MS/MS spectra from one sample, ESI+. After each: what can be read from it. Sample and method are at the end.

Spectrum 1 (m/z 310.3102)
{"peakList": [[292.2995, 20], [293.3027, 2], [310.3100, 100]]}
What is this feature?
Ion formula C20H40NO+; adduct and structure open. tR 393 s.
Assigned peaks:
- 292.2995: C20H38N+ (loss of H2O)
- 310.3100: precursor

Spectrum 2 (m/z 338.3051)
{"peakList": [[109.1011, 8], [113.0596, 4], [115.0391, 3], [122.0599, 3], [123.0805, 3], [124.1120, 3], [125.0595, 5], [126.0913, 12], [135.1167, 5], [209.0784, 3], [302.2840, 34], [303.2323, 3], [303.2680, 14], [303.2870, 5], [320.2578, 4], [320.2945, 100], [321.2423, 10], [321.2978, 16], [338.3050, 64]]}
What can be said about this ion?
Likely formula C21H39NO2 ([M+H]+, ion C21H40NO2+). tR 395 s.
Assigned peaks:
- 109.1011: C8H13+
- 125.0595: C7H9O2+
- 126.0913: C7H12NO+
- 135.1167: C10H15+
- 302.2840: C21H36N+ (loss of 2 H2O)
- 303.2680: C21H35O+ (loss of H2O + NH3)
- 320.2945: C21H38NO+ (loss of H2O)
- 338.3050: precursor

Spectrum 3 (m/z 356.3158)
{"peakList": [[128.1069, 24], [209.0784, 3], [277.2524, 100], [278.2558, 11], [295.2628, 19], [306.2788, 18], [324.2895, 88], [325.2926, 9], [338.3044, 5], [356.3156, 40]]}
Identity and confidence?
Likely formula C21H41NO3 ([M+H]+, ion C21H42NO3+). tR 396 s.
Assigned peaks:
- 128.1069: C7H14NO+
- 277.2524: C19H33O+ (loss of C2H9NO2)
- 295.2628: C19H35O2+ (loss of C2H7NO)
- 306.2788: C20H36NO+ (loss of CH6O2)
- 324.2895: C20H38NO2+ (loss of CH4O)
- 338.3044: C21H40NO2+ (loss of H2O)
- 356.3156: precursor

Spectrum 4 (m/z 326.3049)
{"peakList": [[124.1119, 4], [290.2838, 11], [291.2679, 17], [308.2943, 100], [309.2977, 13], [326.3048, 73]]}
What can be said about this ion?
Likely formula C20H39NO2 ([M+H]+, ion C20H40NO2+). tR 397 s.
Structure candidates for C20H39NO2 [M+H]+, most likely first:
- 0.07 2-amino-1-hydroxyicos-11-en-3-one, CCCCCCCCC=CCCCCCCCC(=O)C(N)CO
- 0.03 CCCCCCCCCCCC1CC(O)CC2(CCCCN2)O1 (in silico)
- 0.90 none of these
Assigned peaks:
- 124.1119: C8H14N+
- 290.2838: C20H36N+ (loss of 2 H2O)
- 291.2679: C20H35O+ (loss of H2O + NH3)
- 308.2943: C20H38NO+ (loss of H2O)
- 326.3048: precursor

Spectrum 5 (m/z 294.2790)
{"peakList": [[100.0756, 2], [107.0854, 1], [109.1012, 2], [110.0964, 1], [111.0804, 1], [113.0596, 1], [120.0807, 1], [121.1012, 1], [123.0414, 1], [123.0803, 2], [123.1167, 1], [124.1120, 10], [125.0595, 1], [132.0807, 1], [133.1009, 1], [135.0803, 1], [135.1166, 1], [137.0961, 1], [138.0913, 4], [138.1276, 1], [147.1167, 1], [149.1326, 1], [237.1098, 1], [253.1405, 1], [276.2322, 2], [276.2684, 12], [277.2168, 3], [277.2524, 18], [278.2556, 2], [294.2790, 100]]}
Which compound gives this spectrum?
Ion formula C19H36NO+; adduct and structure open. tR 399 s.
Assigned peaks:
- 100.0756: C5H10NO+
- 109.1012: C8H13+
- 110.0964: C7H12N+
- 111.0804: C7H11O+
- 120.0807: C8H10N+
- 121.1012: C9H13+
- 123.0803: C8H11O+
- 123.1167: C9H15+
- 124.1120: C8H14N+
- 135.1166: C10H15+
- 137.0961: C9H13O+
- 138.0913: C8H12NO+
- 138.1276: C9H16N+
- 149.1326: C11H17+
- 276.2684: C19H34N+ (loss of H2O)
- 277.2524: C19H33O+ (loss of NH3)
- 294.2790: precursor

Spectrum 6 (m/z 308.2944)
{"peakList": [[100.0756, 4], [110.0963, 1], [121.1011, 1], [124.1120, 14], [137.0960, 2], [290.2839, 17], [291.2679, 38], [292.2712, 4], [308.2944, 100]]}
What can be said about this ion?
Ion formula C20H38NO+; adduct and structure open. tR 400 s.
Assigned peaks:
- 100.0756: C5H10NO+
- 124.1120: C8H14N+
- 137.0960: C9H13O+
- 290.2839: C20H36N+ (loss of H2O)
- 291.2679: C20H35O+ (loss of NH3)
- 308.2944: precursor

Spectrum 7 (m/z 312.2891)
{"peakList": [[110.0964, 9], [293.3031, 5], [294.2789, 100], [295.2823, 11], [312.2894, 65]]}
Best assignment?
Likely formula C19H37NO2 ([M+H]+, ion C19H38NO2+). tR 403 s.
Assigned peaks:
- 110.0964: C7H12N+
- 294.2789: C19H36NO+ (loss of H2O)
- 312.2894: precursor

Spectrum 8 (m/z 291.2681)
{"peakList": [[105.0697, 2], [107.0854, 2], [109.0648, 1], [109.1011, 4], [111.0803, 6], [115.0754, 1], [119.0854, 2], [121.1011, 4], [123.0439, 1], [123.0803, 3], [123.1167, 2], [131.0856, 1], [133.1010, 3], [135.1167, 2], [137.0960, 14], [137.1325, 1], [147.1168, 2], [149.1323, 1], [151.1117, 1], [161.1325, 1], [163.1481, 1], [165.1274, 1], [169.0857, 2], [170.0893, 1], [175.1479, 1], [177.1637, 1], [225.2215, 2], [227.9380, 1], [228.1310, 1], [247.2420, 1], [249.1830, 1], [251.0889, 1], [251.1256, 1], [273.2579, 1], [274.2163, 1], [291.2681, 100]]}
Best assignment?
Ion formula C20H35O+; adduct and structure open. tR 404 s.
Assigned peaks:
- 105.0697: C8H9+
- 107.0854: C8H11+
- 109.0648: C7H9O+
- 109.1011: C8H13+
- 111.0803: C7H11O+
- 119.0854: C9H11+
- 121.1011: C9H13+
- 123.0803: C8H11O+
- 123.1167: C9H15+
- 131.0856: C10H11+
- 133.1010: C10H13+
- 135.1167: C10H15+
- 137.0960: C9H13O+
- 137.1325: C10H17+
- 147.1168: C11H15+
- 149.1323: C11H17+
- 151.1117: C10H15O+
- 161.1325: C12H17+
- 163.1481: C12H19+
- 165.1274: C11H17O+
- 175.1479: C13H19+
- 177.1637: C13H21+
- 225.2215: C15H29O+ (loss of C5H6)
- 247.2420: C18H31+ (loss of C2H4O)
- 273.2579: C20H33+ (loss of H2O)
- 291.2681: precursor

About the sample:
Sample origin: Streptomyces sp.
Acquired on: Q Exactive
Method: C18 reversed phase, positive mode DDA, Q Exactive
Extract: methanol
Material: culture extract
Time: 14 days
Medium: ISP-2 agar
Study: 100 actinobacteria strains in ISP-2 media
